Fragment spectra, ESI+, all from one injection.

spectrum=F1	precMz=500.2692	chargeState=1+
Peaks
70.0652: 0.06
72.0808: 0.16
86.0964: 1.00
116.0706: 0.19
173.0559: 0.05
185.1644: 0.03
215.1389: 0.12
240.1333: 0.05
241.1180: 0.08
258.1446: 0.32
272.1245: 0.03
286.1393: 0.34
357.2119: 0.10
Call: Likely formula C22H37N5O8 ([M+H]+, ion C22H38N5O8+). Likely class: Polypeptides. Eluted at 3.2 min.
Peak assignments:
357.2119 = C16H29N4O5+
286.1393 = C12H20N3O5+
258.1446 = C11H20N3O4+
241.1180 = C11H17N2O4+
240.1333 = C11H18N3O3+
215.1389 = C10H19N2O3+
173.0559 = C6H9N2O4+
116.0706 = C5H10NO2+
86.0964 = C5H12N+
72.0808 = C4H10N+
70.0652 = C4H8N+
Structure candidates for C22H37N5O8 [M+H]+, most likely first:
CCC(C)C(NC(=O)CNC(=O)C(N)CC(=O)O)C(=O)NC(C(=O)N1CCCC1C(=O)O)C(C)C (in silico) (12%)
not listed (88%)

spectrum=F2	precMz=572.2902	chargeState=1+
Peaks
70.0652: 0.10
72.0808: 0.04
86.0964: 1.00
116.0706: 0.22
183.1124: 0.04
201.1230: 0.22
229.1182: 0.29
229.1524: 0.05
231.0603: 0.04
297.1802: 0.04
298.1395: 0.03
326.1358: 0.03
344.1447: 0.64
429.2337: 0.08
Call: Likely formula C25H41N5O10 ([M+H]+, ion C25H42N5O10+). Likely class: Polypeptides. Eluted at 3.2 min.
Peak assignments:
429.2337 = C19H33N4O7+
344.1447 = C14H22N3O7+
297.1802 = C15H25N2O4+
229.1182 = C10H17N2O4+
201.1230 = C9H17N2O3+
183.1124 = C9H15N2O2+
116.0706 = C5H10NO2+
86.0964 = C5H12N+
70.0652 = C4H8N+

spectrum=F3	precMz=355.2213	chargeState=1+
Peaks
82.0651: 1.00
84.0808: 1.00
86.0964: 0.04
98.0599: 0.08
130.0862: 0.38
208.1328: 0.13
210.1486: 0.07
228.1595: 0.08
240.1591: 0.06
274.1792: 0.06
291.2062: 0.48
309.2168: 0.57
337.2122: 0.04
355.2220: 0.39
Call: Tentative composition C18H31N2O5+. Another ion of the same compound would help confirm this. Eluted at 3.3 min.
Peak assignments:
355.2220 = C18H31N2O5+ (precursor)
309.2168 = C17H29N2O3+ (CH2O2 lost)
291.2062 = C17H27N2O2+ (CH2O2 + H2O lost)
274.1792 = C17H24NO2+ (CH7NO3 lost)
240.1591 = C13H22NO3+
228.1595 = C12H22NO3+
210.1486 = C12H20NO2+
208.1328 = C12H18NO2+
130.0862 = C6H12NO2+
98.0599 = C5H8NO+
84.0808 = C5H10N+
82.0651 = C5H8N+

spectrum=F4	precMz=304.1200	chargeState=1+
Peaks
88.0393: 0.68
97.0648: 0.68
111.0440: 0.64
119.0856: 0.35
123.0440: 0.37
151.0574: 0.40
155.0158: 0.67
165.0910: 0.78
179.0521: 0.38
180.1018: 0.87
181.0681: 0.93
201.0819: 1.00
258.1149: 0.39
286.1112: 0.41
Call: Composition C13H22NO5S+; not identified further. Eluted at 3.3 min.
Peak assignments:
286.1112 = C13H20NO4S+ (H2O lost)
258.1149 = C12H20NO3S+ (CH2O2 lost)
181.0681 = C10H13OS+
180.1018 = C10H14NO2+
179.0521 = C10H11OS+
165.0910 = C10H13O2+
155.0158 = C7H7O2S+
151.0574 = C9H11S+
123.0440 = C7H7O2+
119.0856 = C9H11+
111.0440 = C6H7O2+
97.0648 = C6H9O+
88.0393 = C3H6NO2+

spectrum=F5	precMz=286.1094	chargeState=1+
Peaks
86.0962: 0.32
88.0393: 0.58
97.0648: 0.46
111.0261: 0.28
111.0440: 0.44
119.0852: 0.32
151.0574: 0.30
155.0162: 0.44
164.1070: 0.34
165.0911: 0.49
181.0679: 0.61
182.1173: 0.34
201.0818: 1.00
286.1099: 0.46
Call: Composition C13H20NO4S+; not identified further. Likely class: Carboxylic acids and derivatives. Eluted at 3.3 min.
Peak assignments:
286.1099 = C13H20NO4S+ (precursor)
182.1173 = C10H16NO2+
181.0679 = C10H13OS+
165.0911 = C10H13O2+
164.1070 = C10H14NO+
155.0162 = C7H7O2S+
151.0574 = C9H11S+
119.0852 = C9H11+
111.0440 = C6H7O2+
111.0261 = C6H7S+
97.0648 = C6H9O+
88.0393 = C3H6NO2+
86.0962 = C5H12N+

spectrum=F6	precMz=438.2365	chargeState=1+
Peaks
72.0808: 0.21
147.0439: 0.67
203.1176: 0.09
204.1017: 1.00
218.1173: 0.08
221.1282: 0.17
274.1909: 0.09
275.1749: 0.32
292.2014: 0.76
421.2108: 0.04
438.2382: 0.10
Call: C25H31N3O4, [M+H]+: Dicoumaroyl Spermidine or an isomer (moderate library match). O=C(C=Cc1ccc(O)cc1)NCCCCNCCCNC(=O)C=Cc1ccc(O)cc1. Belongs to Benzene and substituted derivatives. Eluted at 3.3 min.
Peak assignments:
438.2382 = C25H32N3O4+ (precursor)
421.2108 = C25H29N2O4+ (NH3 lost)
292.2014 = C16H26N3O2+
275.1749 = C16H23N2O2+
274.1909 = C16H24N3O+
221.1282 = C12H17N2O2+
204.1017 = C12H14NO2+
203.1176 = C12H15N2O+
147.0439 = C9H7O2+
72.0808 = C4H10N+

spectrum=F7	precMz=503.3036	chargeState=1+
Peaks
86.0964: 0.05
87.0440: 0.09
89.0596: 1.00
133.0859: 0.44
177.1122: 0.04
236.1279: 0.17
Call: Formula C22H46O12, ion [M+H]+. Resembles undecaethylene glycol (OCCOCCOCCOCCOCCOCCOCCOCCOCCOCCOCCO) but not peak for peak; possibly an isomer. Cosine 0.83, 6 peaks. Eluted at 3.3 min.
Peak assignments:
177.1122 = C8H17O4+
133.0859 = C6H13O3+
89.0596 = C4H9O2+
87.0440 = C4H7O2+

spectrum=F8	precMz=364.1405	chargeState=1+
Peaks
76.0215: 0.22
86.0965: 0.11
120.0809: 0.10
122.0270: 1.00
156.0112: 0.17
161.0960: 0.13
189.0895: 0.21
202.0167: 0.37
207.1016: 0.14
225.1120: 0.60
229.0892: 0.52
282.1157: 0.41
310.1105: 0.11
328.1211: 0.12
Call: Likely formula C15H25NO7S ([M+H]+, ion C15H26NO7S+). Likely class: Carboxylic acids and derivatives. Eluted at 3.3 min.
Peak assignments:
328.1211 = C15H22NO5S+ (2 H2O lost)
310.1105 = C15H20NO4S+ (3 H2O lost)
282.1157 = C14H20NO3S+ (CH6O4 lost)
229.0892 = C11H17O3S+
225.1120 = C12H17O4+
207.1016 = C12H15O3+
202.0167 = C7H8NO4S+
161.0960 = C11H13O+
156.0112 = C6H6NO2S+
122.0270 = C3H8NO2S+
120.0809 = C8H10N+
86.0965 = C5H12N+
76.0215 = C2H6NS+

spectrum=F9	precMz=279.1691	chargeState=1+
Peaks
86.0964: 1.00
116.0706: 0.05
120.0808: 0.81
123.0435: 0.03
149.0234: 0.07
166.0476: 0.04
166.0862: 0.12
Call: Putatively H-Leu-Phe-OH (C15H22N2O3, [M+H]+): CC(C)CC(N)C(=O)NC(Cc1ccccc1)C(=O)O Regioisomers cannot be ruled out by MS2. (Organic acids and derivatives > Carboxylic acids and derivatives). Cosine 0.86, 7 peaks. Eluted at 3.3 min.
Peak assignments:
166.0862 = C9H12NO2+
149.0234 = C8H5O3+
120.0808 = C8H10N+
116.0706 = C5H10NO2+
86.0964 = C5H12N+

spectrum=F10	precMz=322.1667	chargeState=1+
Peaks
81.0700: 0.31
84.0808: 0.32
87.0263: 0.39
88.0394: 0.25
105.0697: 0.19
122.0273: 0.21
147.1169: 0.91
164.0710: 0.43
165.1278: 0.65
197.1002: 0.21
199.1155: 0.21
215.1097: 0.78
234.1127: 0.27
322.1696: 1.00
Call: Likely formula C14H27NO5S ([M+H]+, ion C14H28NO5S+). Likely class: Carboxylic acids and derivatives. Eluted at 3.4 min.
Peak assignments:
322.1696 = C14H28NO5S+ (precursor)
215.1097 = C11H19O2S+
199.1155 = C11H19OS+
197.1002 = C11H17OS+
165.1278 = C11H17O+
164.0710 = C9H10NO2+
147.1169 = C11H15+
122.0273 = C3H8NO2S+
105.0697 = C8H9+
88.0394 = C3H6NO2+
87.0263 = C4H7S+
84.0808 = C5H10N+
81.0700 = C6H9+

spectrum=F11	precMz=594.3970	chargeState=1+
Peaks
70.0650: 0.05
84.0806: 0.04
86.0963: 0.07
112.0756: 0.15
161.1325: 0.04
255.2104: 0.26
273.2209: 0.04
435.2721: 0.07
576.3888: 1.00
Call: Likely formula C33H55NO8 ([M+H]+, ion C33H56NO8+). Likely class: Steroids and steroid derivatives. Eluted at 3.4 min.
Peak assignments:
576.3888 = C33H54NO7+ (H2O lost)
435.2721 = C25H39O6+
255.2104 = C19H27+
112.0756 = C6H10NO+
86.0963 = C5H12N+
70.0650 = C4H8N+
Structure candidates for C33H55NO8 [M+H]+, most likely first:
CC1CNC2(OC3CC4C5CCC6CC(OC7OC(CO)C(O)C(O)C7O)CCC6(C)C5CCC4(C)C3C2C)C(O)C1 (in silico) (12%)
not listed (88%)

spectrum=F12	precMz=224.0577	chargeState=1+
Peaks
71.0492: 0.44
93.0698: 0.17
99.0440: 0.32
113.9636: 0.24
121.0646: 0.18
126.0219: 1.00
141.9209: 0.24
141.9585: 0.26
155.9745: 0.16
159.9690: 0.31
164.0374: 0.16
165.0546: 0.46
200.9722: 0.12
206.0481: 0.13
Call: Likely formula C7H13NO5S ([M+H]+, ion C7H14NO5S+). Eluted at 3.4 min.
Peak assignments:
206.0481 = C7H12NO4S+ (H2O lost)
164.0374 = C5H10NO3S+ (C2H4O2 lost)
126.0219 = C2H8NO3S+ (C5H6O2 lost)
113.9636 = C3NO2S+
99.0440 = C5H7O2+
93.0698 = C7H9+
71.0492 = C4H7O+
Structure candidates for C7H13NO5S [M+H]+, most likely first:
2-(4-oxopentanoylamino)ethanesulfonic acid, CC(=O)CCC(=O)NCCS(=O)(=O)O (in silico) (7%)
O=CCCCC(=O)NCCS(=O)(=O)O (in silico) (3%)
not listed (90%)

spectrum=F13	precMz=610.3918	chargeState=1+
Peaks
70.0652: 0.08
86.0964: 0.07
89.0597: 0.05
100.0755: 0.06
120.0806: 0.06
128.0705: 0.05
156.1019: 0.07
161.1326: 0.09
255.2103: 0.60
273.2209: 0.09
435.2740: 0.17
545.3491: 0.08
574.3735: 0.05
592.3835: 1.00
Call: Likely formula C33H55NO9 ([M+H]+, ion C33H56NO9+). Likely class: Steroids and steroid derivatives. Eluted at 3.4 min.
Peak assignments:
592.3835 = C33H54NO8+ (H2O lost)
574.3735 = C33H52NO7+ (2 H2O lost)
545.3491 = C32H49O7+ (CH7NO2 lost)
435.2740 = C25H39O6+
273.2209 = C19H29O+
255.2103 = C19H27+
161.1326 = C12H17+
156.1019 = C8H14NO2+
128.0705 = C6H10NO2+
120.0806 = C8H10N+
100.0755 = C5H10NO+
86.0964 = C5H12N+
70.0652 = C4H8N+
Structure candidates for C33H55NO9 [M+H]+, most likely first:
CC1C2C(CC3C4CCC5CC(OC6OC(CO)C(O)C(O)C6O)CCC5(C)C4CCC32C)OC12NCC(CO)CC2O (in silico) (14%)
not listed (86%)

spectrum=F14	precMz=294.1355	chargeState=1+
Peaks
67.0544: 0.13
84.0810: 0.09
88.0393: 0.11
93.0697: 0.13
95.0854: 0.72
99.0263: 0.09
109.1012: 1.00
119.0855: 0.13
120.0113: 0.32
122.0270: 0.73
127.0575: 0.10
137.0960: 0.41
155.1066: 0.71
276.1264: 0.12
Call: Likely formula C12H23NO5S ([M+H]+, ion C12H24NO5S+). Likely class: Carboxylic acids and derivatives. Eluted at 3.5 min.
Peak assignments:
276.1264 = C12H22NO4S+ (H2O lost)
155.1066 = C9H15O2+
137.0960 = C9H13O+
127.0575 = C7H11S+
122.0270 = C3H8NO2S+
120.0113 = C3H6NO2S+
119.0855 = C9H11+
109.1012 = C8H13+
99.0263 = C5H7S+
95.0854 = C7H11+
93.0697 = C7H9+
88.0393 = C3H6NO2+
84.0810 = C5H10N+
67.0544 = C5H7+
Structure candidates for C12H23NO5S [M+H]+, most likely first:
CCCCCC(O)C(CC(=O)O)SCC(N)C(=O)O (in silico) (8%)
CCCCC(O)CC(CC(=O)O)SCC(N)C(=O)O (in silico) (3%)
not listed (89%)

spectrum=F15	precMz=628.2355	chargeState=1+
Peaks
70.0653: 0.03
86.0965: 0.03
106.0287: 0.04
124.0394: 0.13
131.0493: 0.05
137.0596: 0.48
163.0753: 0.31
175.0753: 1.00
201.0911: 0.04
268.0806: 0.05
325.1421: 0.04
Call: Composition C32H38NO12+; not identified further. Eluted at 3.5 min.
Peak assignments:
268.0806 = C12H14NO6+
175.0753 = C11H11O2+
163.0753 = C10H11O2+
137.0596 = C8H9O2+
131.0493 = C9H7O+
124.0394 = C6H6NO2+
106.0287 = C6H4NO+

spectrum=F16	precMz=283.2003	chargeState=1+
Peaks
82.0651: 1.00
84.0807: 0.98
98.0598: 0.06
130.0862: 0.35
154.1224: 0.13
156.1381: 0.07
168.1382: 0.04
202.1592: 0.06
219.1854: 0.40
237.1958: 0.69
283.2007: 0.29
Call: Composition C15H27N2O3+; not identified further. Likely class: Carboxylic acids and derivatives. Eluted at 3.5 min.
Peak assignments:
283.2007 = C15H27N2O3+ (precursor)
237.1958 = C14H25N2O+ (CH2O2 lost)
219.1854 = C14H23N2+ (CH2O2 + H2O lost)
202.1592 = C14H20N+ (CH7NO3 lost)
168.1382 = C10H18NO+
156.1381 = C9H18NO+
154.1224 = C9H16NO+
130.0862 = C6H12NO2+
98.0598 = C5H8NO+
84.0807 = C5H10N+
82.0651 = C5H8N+

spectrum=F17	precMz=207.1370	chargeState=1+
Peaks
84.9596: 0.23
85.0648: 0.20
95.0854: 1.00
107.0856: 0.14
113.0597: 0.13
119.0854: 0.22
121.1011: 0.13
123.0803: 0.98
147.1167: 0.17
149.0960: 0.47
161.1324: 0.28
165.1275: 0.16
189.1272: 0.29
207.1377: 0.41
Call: Composition C13H19O2+; not identified further. Eluted at 3.6 min.
Peak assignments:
207.1377 = C13H19O2+ (precursor)
189.1272 = C13H17O+ (H2O lost)
165.1275 = C11H17O+ (C2H2O lost)
161.1324 = C12H17+ (CH2O2 lost)
149.0960 = C10H13O+ (C3H6O lost)
147.1167 = C11H15+ (C2H4O2 lost)
123.0803 = C8H11O+ (C5H8O lost)
121.1011 = C9H13+ (C4H6O2 lost)
119.0854 = C9H11+ (C4H8O2 lost)
113.0597 = C6H9O2+ (C7H10 lost)
107.0856 = C8H11+
95.0854 = C7H11+
85.0648 = C5H9O+
Structure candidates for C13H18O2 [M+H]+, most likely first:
4-Oxo-b-ionone, CC(=O)C=CC1=C(C)C(=O)CCC1(C)C (8%)
3,5,5-trimethyl-4-[(E)-3-oxobut-1-enyl]cyclohex-2-en-1-one, CC(=O)C=CC1C(C)=CC(=O)CC1(C)C (5%)
not listed (87%)

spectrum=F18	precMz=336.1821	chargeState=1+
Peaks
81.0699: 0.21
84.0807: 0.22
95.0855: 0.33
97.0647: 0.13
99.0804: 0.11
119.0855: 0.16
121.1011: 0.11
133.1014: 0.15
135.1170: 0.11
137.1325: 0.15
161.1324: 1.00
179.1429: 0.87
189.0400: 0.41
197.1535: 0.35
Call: Likely formula C15H29NO5S ([M+H]+, ion C15H30NO5S+). Eluted at 3.6 min.
Peak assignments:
197.1535 = C12H21O2+
179.1429 = C12H19O+
161.1324 = C12H17+
137.1325 = C10H17+
135.1170 = C10H15+
133.1014 = C10H13+
121.1011 = C9H13+
119.0855 = C9H11+
99.0804 = C6H11O+
97.0647 = C6H9O+
95.0855 = C7H11+
84.0807 = C5H10N+
81.0699 = C6H9+

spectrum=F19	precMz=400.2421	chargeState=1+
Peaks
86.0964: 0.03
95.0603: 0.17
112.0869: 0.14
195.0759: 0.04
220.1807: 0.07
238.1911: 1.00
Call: Likely formula C19H33N3O6 ([M+H]+, ion C19H34N3O6+). Eluted at 3.6 min.
Peak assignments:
238.1911 = C13H24N3O+
220.1807 = C13H22N3+
195.0759 = C9H11N2O3+
112.0869 = C5H10N3+
95.0603 = C5H7N2+
Structure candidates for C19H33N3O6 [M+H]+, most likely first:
CCCCCCCC(=O)NCCc1cncn1C1OC(CO)C(O)C(O)C1O (in silico) (18%)
not listed (82%)

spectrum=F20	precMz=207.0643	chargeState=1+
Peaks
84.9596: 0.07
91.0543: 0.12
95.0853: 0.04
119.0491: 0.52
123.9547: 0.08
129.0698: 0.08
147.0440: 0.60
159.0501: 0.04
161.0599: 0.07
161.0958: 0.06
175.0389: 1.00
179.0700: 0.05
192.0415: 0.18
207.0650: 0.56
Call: Putatively Sinapic acid (C11H12O5, [M+H-H2O]+): COc1cc(C=CC(=O)O)cc(OC)c1O. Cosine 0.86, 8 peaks. Eluted at 3.6 min.
Peak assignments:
207.0650 = C11H11O4+ (precursor)
192.0415 = C10H8O4+•
179.0700 = C10H11O3+ (CO lost)
175.0389 = C10H7O3+ (CH4O lost)
147.0440 = C9H7O2+ coumaroyl acylium
119.0491 = C8H7O+ (C3H4O3 lost)
91.0543 = C7H7+ benzyl/tropylium

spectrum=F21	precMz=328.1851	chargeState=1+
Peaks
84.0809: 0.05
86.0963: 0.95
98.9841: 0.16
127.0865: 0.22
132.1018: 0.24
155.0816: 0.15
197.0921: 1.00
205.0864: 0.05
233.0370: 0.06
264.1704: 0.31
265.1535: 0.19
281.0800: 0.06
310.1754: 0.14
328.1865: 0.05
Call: Likely formula C15H25N3O5 ([M+H]+, ion C15H26N3O5+). Likely class: Carboxylic acids and derivatives. Eluted at 3.7 min.
Peak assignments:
328.1865 = C15H26N3O5+ (precursor)
310.1754 = C15H24N3O4+ (H2O lost)
265.1535 = C14H21N2O3+ (CH5NO2 lost)
264.1704 = C14H22N3O2+ (CH2O2 + H2O lost)
205.0864 = C12H13O3+
197.0921 = C9H13N2O3+
155.0816 = C7H11N2O2+
132.1018 = C6H14NO2+
127.0865 = C6H11N2O+
86.0963 = C5H12N+
84.0809 = C5H10N+
Structure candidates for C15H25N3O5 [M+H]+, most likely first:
CC(C)CC(NC(=O)CC1N=C(O)C(C(C)C)N=C1O)C(=O)O (in silico) (13%)
not listed (87%)

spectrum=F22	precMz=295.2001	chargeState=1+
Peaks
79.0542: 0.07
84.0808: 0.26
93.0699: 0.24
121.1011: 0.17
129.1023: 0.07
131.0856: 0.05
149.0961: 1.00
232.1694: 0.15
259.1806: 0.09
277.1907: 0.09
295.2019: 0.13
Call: Likely formula C16H26N2O3 ([M+H]+, ion C16H27N2O3+). Eluted at 3.7 min.
Peak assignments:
295.2019 = C16H27N2O3+ (precursor)
277.1907 = C16H25N2O2+ (H2O lost)
259.1806 = C16H23N2O+ (2 H2O lost)
232.1694 = C15H22NO+ (CH5NO2 lost)
149.0961 = C10H13O+
131.0856 = C10H11+
129.1023 = C6H13N2O+
121.1011 = C9H13+
93.0699 = C7H9+
84.0808 = C5H10N+
79.0542 = C6H7+

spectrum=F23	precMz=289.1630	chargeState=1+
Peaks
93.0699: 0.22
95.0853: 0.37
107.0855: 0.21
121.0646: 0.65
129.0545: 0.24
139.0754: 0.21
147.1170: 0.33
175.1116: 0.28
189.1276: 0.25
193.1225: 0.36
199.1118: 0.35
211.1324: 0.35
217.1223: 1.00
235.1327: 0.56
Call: Likely formula C14H24O6 ([M+H]+, ion C14H25O6+). Eluted at 3.8 min.
Peak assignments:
235.1327 = C14H19O3+ (3 H2O lost)
217.1223 = C14H17O2+ (H8O4 lost)
211.1324 = C12H19O3+ (C2H6O3 lost)
199.1118 = C14H15O+ (H10O5 lost)
193.1225 = C12H17O2+ (C2H8O4 lost)
189.1276 = C13H17O+
175.1116 = C12H15O+
147.1170 = C11H15+
139.0754 = C8H11O2+
129.0545 = C6H9O3+
121.0646 = C8H9O+
107.0855 = C8H11+
95.0853 = C7H11+
93.0699 = C7H9+
Structure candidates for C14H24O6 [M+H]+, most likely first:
3,10-dihydroxy-4,9-dimethyldodec-6-enedioic acid, CC(CC=CCC(C)C(O)CC(=O)O)C(O)CC(=O)O (30%)
not listed (70%)

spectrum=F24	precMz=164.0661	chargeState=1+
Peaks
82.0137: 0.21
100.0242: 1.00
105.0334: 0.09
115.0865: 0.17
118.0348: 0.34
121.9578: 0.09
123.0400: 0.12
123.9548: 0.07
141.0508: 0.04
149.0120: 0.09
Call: Unassigned. Eluted at 3.8 min.

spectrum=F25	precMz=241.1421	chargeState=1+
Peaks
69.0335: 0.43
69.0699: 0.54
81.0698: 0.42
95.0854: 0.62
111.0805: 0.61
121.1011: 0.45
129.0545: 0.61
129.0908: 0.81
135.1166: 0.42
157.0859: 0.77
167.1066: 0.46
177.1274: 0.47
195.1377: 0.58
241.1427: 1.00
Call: Likely formula C13H20O4 ([M+H]+, ion C13H21O4+). Eluted at 3.8 min.
Peak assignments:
241.1427 = C13H21O4+ (precursor)
195.1377 = C12H19O2+ (CH2O2 lost)
177.1274 = C12H17O+ (CH2O2 + H2O lost)
167.1066 = C10H15O2+ (C3H6O2 lost)
157.0859 = C8H13O3+ (C5H8O lost)
135.1166 = C10H15+
129.0908 = C7H13O2+
129.0545 = C6H9O3+
121.1011 = C9H13+
111.0805 = C7H11O+
95.0854 = C7H11+
81.0698 = C6H9+
69.0699 = C5H9+
69.0335 = C4H5O+

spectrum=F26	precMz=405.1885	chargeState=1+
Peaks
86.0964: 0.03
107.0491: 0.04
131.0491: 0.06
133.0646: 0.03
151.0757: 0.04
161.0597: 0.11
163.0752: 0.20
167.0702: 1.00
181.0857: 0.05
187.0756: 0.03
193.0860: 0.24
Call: Composition C22H29O7+; not identified further. Eluted at 3.8 min.
Peak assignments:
193.0860 = C11H13O3+
181.0857 = C10H13O3+
167.0702 = C9H11O3+
163.0752 = C10H11O2+
161.0597 = C10H9O2+
151.0757 = C9H11O2+
131.0491 = C9H7O+
107.0491 = C7H7O+

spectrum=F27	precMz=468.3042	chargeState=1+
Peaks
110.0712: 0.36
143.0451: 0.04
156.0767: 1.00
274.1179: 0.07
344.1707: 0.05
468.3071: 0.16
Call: Likely formula C24H41N3O6 ([M+H]+, ion C24H42N3O6+). Eluted at 3.8 min.
Peak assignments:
468.3071 = C24H42N3O6+ (precursor)
156.0767 = C6H10N3O2+
143.0451 = C5H7N2O3+
110.0712 = C5H8N3+

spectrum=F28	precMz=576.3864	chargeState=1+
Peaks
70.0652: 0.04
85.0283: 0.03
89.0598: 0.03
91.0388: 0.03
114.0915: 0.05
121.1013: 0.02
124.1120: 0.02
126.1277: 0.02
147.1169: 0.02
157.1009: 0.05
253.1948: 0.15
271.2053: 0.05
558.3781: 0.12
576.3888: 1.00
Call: Composition C33H54NO7+; not identified further. Likely class: Steroids and steroid derivatives. Eluted at 3.9 min.
Peak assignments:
576.3888 = C33H54NO7+ (precursor)
558.3781 = C33H52NO6+ (H2O lost)
271.2053 = C19H27O+
253.1948 = C19H25+
157.1009 = C12H13+
147.1169 = C11H15+
126.1277 = C8H16N+
124.1120 = C8H14N+
121.1013 = C9H13+
114.0915 = C6H12NO+
91.0388 = C3H7O3+
85.0283 = C4H5O2+
70.0652 = C4H8N+

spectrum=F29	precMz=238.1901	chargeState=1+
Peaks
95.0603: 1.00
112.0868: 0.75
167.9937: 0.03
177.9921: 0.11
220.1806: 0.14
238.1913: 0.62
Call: Likely formula C13H23N3O ([M+H]+, ion C13H24N3O+). Likely class: Fatty Acyls. Eluted at 3.9 min.
Peak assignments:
238.1913 = C13H24N3O+ (precursor)
220.1806 = C13H22N3+ (H2O lost)
112.0868 = C5H10N3+
95.0603 = C5H7N2+

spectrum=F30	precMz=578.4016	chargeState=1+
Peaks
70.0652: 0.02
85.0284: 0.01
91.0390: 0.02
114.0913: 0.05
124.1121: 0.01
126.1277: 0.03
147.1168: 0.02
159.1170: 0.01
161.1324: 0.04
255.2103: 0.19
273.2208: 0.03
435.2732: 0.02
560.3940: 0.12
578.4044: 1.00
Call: Likely formula C33H55NO7 ([M+H]+, ion C33H56NO7+). Likely class: Steroids and steroid derivatives. Eluted at 3.9 min.
Peak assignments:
578.4044 = C33H56NO7+ (precursor)
560.3940 = C33H54NO6+ (H2O lost)
435.2732 = C25H39O6+
273.2208 = C19H29O+
255.2103 = C19H27+
161.1324 = C12H17+
159.1170 = C12H15+
147.1168 = C11H15+
126.1277 = C8H16N+
124.1121 = C8H14N+
114.0913 = C6H12NO+
91.0390 = C3H7O3+
85.0284 = C4H5O2+
70.0652 = C4H8N+
Structure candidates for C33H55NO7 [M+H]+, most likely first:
CC1CCC2(NC1)OC1CC3C4CCC5CC(OC6OC(CO)C(O)C(O)C6O)CCC5(C)C4CCC3(C)C1C2C (46%)
not listed (54%)

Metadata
Organism or sample type: Ursus thibetanus
Instrument: Q Exactive
Method: LC-MS/MS, Q Exactive, DDA
Extract: 50% methanol
Material: feces
Dataset: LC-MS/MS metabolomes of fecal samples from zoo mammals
